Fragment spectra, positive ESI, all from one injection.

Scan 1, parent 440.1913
405.1548 (100, C21H25O8+ (H2O + NH3 lost)), 423.1668 (61, C21H27O9+ (NH3 lost)), 359.1492 (55, C20H23O6+ (CH7NO3 lost)), 387.1440 (54, C21H23O7+ (2 H2O + NH3 lost)), 345.1340 (43, C19H21O6+ (C2H9NO3 lost)), 377.1608 (42, C20H25O7+ (CH5NO2 lost)), 327.1231 (37, C19H19O5+), 299.1284 (36, C18H19O4+), 391.1414 (35, C20H23O8+ (CH7NO lost)), 341.1385 (34, C20H21O5+ (CH9NO4 lost))
Assignment: C21H30NO9+; most likely C21H26O9 as [M+NH4]+. No structure assigned. RT 5.4 min.

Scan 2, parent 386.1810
351.1447 (100, C18H23O7+ (H2O + NH3 lost)), 369.1556 (56, C18H25O8+ (NH3 lost)), 305.1391 (54, C17H21O5+ (CH7NO3 lost)), 333.1339 (50, C18H21O6+ (2 H2O + NH3 lost)), 323.1500 (48, C17H23O6+ (CH5NO2 lost)), 291.1236 (44, C16H19O5+ (C2H9NO3 lost)), 273.1130 (40, C16H17O4+), 245.1172 (34, C15H17O3+), 337.1292 (34, C17H21O7+ (CH7NO lost)), 319.1187 (33, C17H19O6+ (CH9NO2 lost))
Assignment: C18H28NO8+; most likely C18H24O8 as [M+NH4]+. No structure assigned. RT 5.4 min.

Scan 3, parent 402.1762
367.1390 (100, C18H23O8+ (H2O + NH3 lost)), 307.1180 (84, C16H19O6+ (C2H9NO3 lost)), 321.1336 (71, C17H21O6+ (CH7NO3 lost)), 339.1441 (63, C17H23O7+ (CH5NO2 lost)), 335.1129 (62, C17H19O7+ (CH9NO2 lost)), 289.1076 (60, C16H17O5+), 261.1128 (59, C15H17O4+), 349.1284 (58, C18H21O7+ (2 H2O + NH3 lost)), 353.1227 (48, C17H21O8+ (CH7NO lost)), 325.1287 (42, C16H21O7+ (C2H7NO2 lost))
Assignment: C18H28NO9+; most likely C18H24O9 as [M+NH4]+. No structure assigned. RT 5.4 min.

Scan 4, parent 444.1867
409.1490 (100, C20H25O9+ (H2O + NH3 lost)), 349.1282 (77, C18H21O7+ (C2H9NO3 lost)), 363.1438 (66, C19H23O7+ (CH7NO3 lost)), 377.1227 (64, C19H21O8+ (CH9NO2 lost)), 391.1379 (64), 331.1177 (62, C18H19O6+), 395.1329 (55), 303.1232 (53, C17H19O5+), 381.1546 (49, C19H25O8+ (CH5NO2 lost)), 289.1074 (45)
Assignment: C20H30NO10+; most likely C20H26O10 as [M+NH4]+. No structure assigned. RT 5.4 min.

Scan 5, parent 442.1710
407.1332 (100, C20H23O9+ (H2O + NH3 lost)), 407.1719 (98), 389.1603 (97), 361.1659 (82), 329.1391 (71, C19H21O5+), 347.1129 (64, C18H19O7+ (C2H9NO3 lost)), 379.1385 (64, C19H23O8+ (CH5NO2 lost)), 347.1500 (63, C19H23O6+ (CH5NO4 lost)), 361.1281 (63, C19H21O7+ (CH7NO3 lost)), 343.1547 (59)
Assignment: C20H28NO10+; most likely C20H24O10 as [M+NH4]+. No structure assigned. RT 5.4 min.

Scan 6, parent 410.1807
375.1443 (100, C20H23O7+ (H2O + NH3 lost)), 393.1539 (86), 329.1392 (58, C19H21O5+ (CH7NO3 lost)), 347.1500 (46, C19H23O6+ (CH5NO2 lost)), 357.1335 (41, C20H21O6+ (2 H2O + NH3 lost)), 410.1773 (37, precursor), 311.1283 (33, C19H19O4+ (CH9NO4 lost)), 315.1233 (32, C18H19O5+ (C2H9NO3 lost)), 301.1443 (25, C18H21O4+), 269.1179 (24, C17H17O3+)
Assignment: C20H28NO8+; most likely C20H24O8 as [M+NH4]+. No structure assigned. RT 5.4 min.

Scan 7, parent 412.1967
377.1608 (100, C20H25O7+ (H2O + NH3 lost)), 395.1713 (69, C20H27O8+ (NH3 lost)), 359.1497 (60, C20H23O6+ (2 H2O + NH3 lost)), 331.1548 (55, C19H23O5+ (CH7NO3 lost)), 377.1220 (46), 349.1661 (43, C19H25O6+ (CH5NO2 lost)), 317.1391 (40, C18H21O5+ (C2H9NO3 lost)), 313.1438 (33, C19H21O4+ (CH9NO4 lost)), 271.1335 (31, C17H19O3+), 349.1277 (30)
Assignment: C20H30NO8+; most likely C20H26O8 as [M+NH4]+. No structure assigned. RT 5.5 min.

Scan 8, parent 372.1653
337.1284 (100, C17H21O7+ (H2O + NH3 lost)), 355.1381 (60), 291.1231 (60, C16H19O5+ (CH7NO3 lost)), 309.1338 (59, C16H21O6+ (CH5NO2 lost)), 277.1076 (54, C15H17O5+ (C2H9NO3 lost)), 319.1177 (46, C17H19O6+ (2 H2O + NH3 lost)), 323.1131 (45, C16H19O7+ (CH7NO lost)), 337.1652 (42), 305.1024 (39, C16H17O6+ (CH9NO2 lost)), 259.0970 (37, C15H15O4+)
Assignment: C17H26NO8+; most likely C17H22O8 as [M+NH4]+. No structure assigned. RT 5.5 min.

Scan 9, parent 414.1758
379.1384 (100, C19H23O8+ (H2O + NH3 lost)), 379.1770 (58), 319.1181 (56, C17H19O6+ (C2H9NO3 lost)), 351.1440 (53, C18H23O7+ (CH5NO2 lost)), 333.1336 (51, C18H21O6+ (CH7NO3 lost)), 397.1452 (50), 361.1656 (44), 347.1129 (44, C18H19O7+ (CH9NO2 lost)), 301.1076 (42, C17H17O5+), 361.1280 (41, C19H21O7+ (2 H2O + NH3 lost))
Assignment: C19H28NO9+; most likely C19H24O9 as [M+NH4]+. No structure assigned. RT 5.5 min.

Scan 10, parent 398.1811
363.1443 (100, C19H23O7+ (H2O + NH3 lost)), 381.1544 (72, C19H25O8+ (NH3 lost)), 335.1497 (52, C18H23O6+ (CH5NO2 lost)), 317.1391 (52, C18H21O5+ (CH7NO3 lost)), 345.1337 (42, C19H21O6+ (2 H2O + NH3 lost)), 303.1236 (41, C17H19O5+ (C2H9NO3 lost)), 257.1179 (32, C16H17O3+), 345.1709 (29), 349.1292 (28, C18H21O7+ (CH7NO lost)), 285.1130 (27, C17H17O4+)
Assignment: C19H28NO8+; most likely C19H24O8 as [M+NH4]+. No structure assigned. RT 5.5 min.

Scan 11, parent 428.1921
393.1544 (100, C20H25O8+ (H2O + NH3 lost)), 347.1492 (62, C19H23O6+ (CH7NO3 lost)), 375.1435 (53, C20H23O7+ (2 H2O + NH3 lost)), 333.1339 (51, C18H21O6+ (C2H9NO3 lost)), 411.1678 (51, C20H27O9+ (NH3 lost)), 315.1230 (48, C18H19O5+), 361.1284 (44, C19H21O7+ (CH9NO2 lost)), 365.1602 (42, C19H25O7+ (CH5NO2 lost)), 379.1393 (41, C19H23O8+ (CH7NO lost)), 287.1281 (40, C17H19O4+)
Assignment: C20H30NO9+; most likely C20H26O9 as [M+NH4]+. No structure assigned. RT 5.5 min.

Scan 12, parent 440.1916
405.1550 (100, C21H25O8+ (H2O + NH3 lost)), 423.1672 (60, C21H27O9+ (NH3 lost)), 359.1493 (53, C20H23O6+ (CH7NO3 lost)), 377.1607 (49, C20H25O7+ (CH5NO2 lost)), 387.1441 (46, C21H23O7+ (2 H2O + NH3 lost)), 345.1345 (41, C19H21O6+ (C2H9NO3 lost)), 373.1288 (36, C20H21O7+ (CH9NO2 lost)), 299.1285 (36, C18H19O4+), 391.1404 (35, C20H23O8+ (CH7NO lost)), 327.1234 (32, C19H19O5+)
Assignment: Ion formula C21H30NO9+; adduct and structure open. RT 5.5 min.

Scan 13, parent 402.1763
367.1388 (100, C18H23O8+ (H2O + NH3 lost)), 307.1180 (74, C16H19O6+ (C2H9NO3 lost)), 339.1443 (67, C17H23O7+ (CH5NO2 lost)), 289.1075 (65, C16H17O5+), 335.1126 (56, C17H19O7+ (CH9NO2 lost)), 261.1126 (53, C15H17O4+), 349.1278 (53, C18H21O7+ (2 H2O + NH3 lost)), 353.1235 (52, C17H21O8+ (CH7NO lost)), 321.1336 (52, C17H21O6+ (CH7NO3 lost)), 349.1654 (46)
Assignment: C18H28NO9+; most likely C18H24O9 as [M+NH4]+. No structure assigned. RT 5.5 min.

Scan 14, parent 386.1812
351.1456 (100, C18H23O7+ (H2O + NH3 lost)), 305.1397 (62, C17H21O5+ (CH7NO3 lost)), 333.1346 (54, C18H21O6+ (2 H2O + NH3 lost)), 323.1505 (50, C17H23O6+ (CH5NO2 lost)), 369.1560 (49, C18H25O8+ (NH3 lost)), 291.1238 (43, C16H19O5+ (C2H9NO3 lost)), 273.1134 (42, C16H17O4+), 319.1190 (38, C17H19O6+ (CH9NO2 lost)), 337.1281 (35, C17H21O7+ (CH7NO lost)), 245.1174 (35, C15H17O3+)
Assignment: C18H28NO8+; most likely C18H24O8 as [M+NH4]+. No structure assigned. RT 5.5 min.

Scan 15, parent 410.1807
375.1441 (100, C20H23O7+ (H2O + NH3 lost)), 393.1530 (95), 196.1337 (66, C11H18NO2+), 329.1389 (53, C19H21O5+ (CH7NO3 lost)), 168.1385 (49, C10H18NO+), 357.1333 (47, C20H21O6+ (2 H2O + NH3 lost)), 347.1495 (45, C19H23O6+ (CH5NO2 lost)), 315.1232 (33, C18H19O5+ (C2H9NO3 lost)), 301.1440 (31, C18H21O4+), 375.1824 (31)
Assignment: Ion formula C20H28NO8+; adduct and structure open. RT 5.6 min.

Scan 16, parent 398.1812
363.1440 (100, C19H23O7+ (H2O + NH3 lost)), 381.1549 (79, C19H25O8+ (NH3 lost)), 335.1488 (65, C18H23O6+ (CH5NO2 lost)), 317.1388 (53, C18H21O5+ (CH7NO3 lost)), 345.1334 (49, C19H21O6+ (2 H2O + NH3 lost)), 303.1232 (41, C17H19O5+ (C2H9NO3 lost)), 257.1176 (34, C16H17O3+), 363.1817 (34), 349.1291 (31, C18H21O7+ (CH7NO lost)), 289.1438 (31, C17H21O4+)
Assignment: Ion formula C19H28NO8+; adduct and structure open. RT 5.6 min.

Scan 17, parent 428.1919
393.1543 (100, C20H25O8+ (H2O + NH3 lost)), 375.1435 (59, C20H23O7+ (2 H2O + NH3 lost)), 333.1336 (56, C18H21O6+ (C2H9NO3 lost)), 347.1491 (56, C19H23O6+ (CH7NO3 lost)), 411.1660 (55, C20H27O9+ (NH3 lost)), 365.1600 (50, C19H25O7+ (CH5NO2 lost)), 361.1284 (47, C19H21O7+ (CH9NO2 lost)), 315.1229 (46, C18H19O5+), 287.1280 (43, C17H19O4+), 379.1403 (39, C19H23O8+ (CH7NO lost))
Assignment: C20H30NO9+; most likely C20H26O9 as [M+NH4]+. No structure assigned. RT 5.6 min.

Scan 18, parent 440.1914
405.1544 (100, C21H25O8+ (H2O + NH3 lost)), 387.1436 (64, C21H23O7+ (2 H2O + NH3 lost)), 359.1488 (62, C20H23O6+ (CH7NO3 lost)), 423.1658 (60, C21H27O9+ (NH3 lost)), 377.1601 (49, C20H25O7+ (CH5NO2 lost)), 345.1335 (47, C19H21O6+ (C2H9NO3 lost)), 327.1228 (43, C19H19O5+), 391.1393 (40, C20H23O8+ (CH7NO lost)), 373.1284 (37, C20H21O7+ (CH9NO2 lost)), 313.1436 (34, C19H21O4+)
Assignment: C21H30NO9+; most likely C21H26O9 as [M+NH4]+. No structure assigned. RT 5.6 min.

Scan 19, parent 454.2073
419.1705 (100, C22H27O8+ (H2O + NH3 lost)), 226.1440 (87, C12H20NO3+), 95.0861 (75, C7H11+), 401.1613 (66, C22H25O7+ (2 H2O + NH3 lost)), 126.0917 (63), 198.1491 (62, C11H20NO2+), 116.0710 (50), 437.1910 (48), 373.1653 (48, C21H25O6+ (CH7NO3 lost)), 359.1496 (43, C20H23O6+ (C2H9NO3 lost))
Assignment: Ion formula C22H32NO9+; adduct and structure open. RT 5.6 min.

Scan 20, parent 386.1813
351.1437 (100, C18H23O7+ (H2O + NH3 lost)), 305.1383 (63, C17H21O5+ (CH7NO3 lost)), 190.1592 (58, C13H20N+), 369.1540 (56, C18H25O8+ (NH3 lost)), 291.1230 (49, C16H19O5+ (C2H9NO3 lost)), 323.1489 (49, C17H23O6+ (CH5NO2 lost)), 333.1330 (48, C18H21O6+ (2 H2O + NH3 lost)), 319.1177 (43, C17H19O6+ (CH9NO2 lost)), 245.1176 (42, C15H17O3+), 273.1122 (40, C16H17O4+)
Assignment: Ion formula C18H28NO8+; adduct and structure open. RT 5.6 min.

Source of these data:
Source given for the study: environmental samples
Instrument: Q Exactive
Preparation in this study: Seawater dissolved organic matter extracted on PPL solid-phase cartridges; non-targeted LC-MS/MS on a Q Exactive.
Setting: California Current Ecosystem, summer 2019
Extract: PPL solid-phase extraction
Material: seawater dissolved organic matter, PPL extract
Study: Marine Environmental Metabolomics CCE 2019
